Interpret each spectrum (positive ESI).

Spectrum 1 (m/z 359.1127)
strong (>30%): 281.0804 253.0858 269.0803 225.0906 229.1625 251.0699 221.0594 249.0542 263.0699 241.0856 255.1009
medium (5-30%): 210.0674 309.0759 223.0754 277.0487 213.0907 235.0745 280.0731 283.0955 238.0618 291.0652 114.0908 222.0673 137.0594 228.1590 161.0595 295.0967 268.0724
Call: Likely formula C19H18O7 ([M+H]+, ion C19H19O7+). Eluted at 6.7 min.
Peaks:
m/z 283.0955 C17H15O4+ loss of C2H4O3
m/z 281.0804 C17H13O4+ loss of C2H6O3
m/z 277.0487 C17H9O4+ loss of C2H10O3
m/z 269.0803 C16H13O4+ loss of C3H6O3
m/z 268.0724 C16H12O4+•
m/z 263.0699 C17H11O3+ loss of C2H8O4
m/z 255.1009 C16H15O3+
m/z 253.0858 C16H13O3+
m/z 251.0699 C16H11O3+
m/z 249.0542 C16H9O3+
m/z 241.0856 C15H13O3+
m/z 238.0618 C15H10O3+•
m/z 235.0745 C16H11O2+
m/z 225.0906 C15H13O2+
m/z 223.0754 C15H11O2+
m/z 222.0673 C15H10O2+•
m/z 221.0594 C15H9O2+
m/z 213.0907 C14H13O2+
m/z 210.0674 C14H10O2+•
m/z 161.0595 C10H9O2+
m/z 137.0594 C8H9O2+

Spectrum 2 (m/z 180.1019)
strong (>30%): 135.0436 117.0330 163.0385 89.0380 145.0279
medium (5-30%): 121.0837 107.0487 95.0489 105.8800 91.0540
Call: The ion is C10H14NO2+. Eluted at 6.7 min.
Peaks:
m/z 135.0436 C8H7O2+ loss of C2H7N
m/z 117.0330 C8H5O+ loss of C2H9NO
m/z 107.0487 C7H7O+ loss of C3H7NO
m/z 95.0489 C6H7O+ loss of C4H7NO
m/z 91.0540 C7H7+ loss of C3H7NO2
m/z 89.0380 C7H5+ loss of C3H9NO2

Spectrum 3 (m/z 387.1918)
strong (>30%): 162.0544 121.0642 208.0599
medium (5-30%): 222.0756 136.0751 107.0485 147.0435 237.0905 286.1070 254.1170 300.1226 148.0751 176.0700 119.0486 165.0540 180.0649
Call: Likely formula C21H27N2O5 ([M]+, ion C21H27N2O5+). Likely class: Carboxylic acids and derivatives. Eluted at 6.8 min.
Peaks:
m/z 300.1226 C17H18NO4+ loss of C4H9NO
m/z 286.1070 C16H16NO4+
m/z 254.1170 C16H16NO2+
m/z 237.0905 C16H13O2+
m/z 222.0756 C11H12NO4+
m/z 208.0599 C10H10NO4+
m/z 180.0649 C9H10NO3+
m/z 176.0700 C10H10NO2+
m/z 165.0540 C9H9O3+
m/z 162.0544 C9H8NO2+
m/z 148.0751 C9H10NO+
m/z 147.0435 C9H7O2+
m/z 136.0751 C8H10NO+
m/z 121.0642 C8H9O+
m/z 119.0486 C8H7O+
m/z 107.0485 C7H7O+
Chance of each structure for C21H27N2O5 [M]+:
C[N+](C)(C)C(Cc1ccc(O)cc1)C(=O)NC(Cc1ccc(O)cc1)C(=O)O (in silico) (0.22)
something else (0.78)

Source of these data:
Sample origin: Sorghum bicolor
MS platform: Orbitrap Fusion
Method: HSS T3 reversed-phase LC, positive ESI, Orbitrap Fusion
Strain: accession PI29
Material: root
Title: Sorghum Root Metabolomics
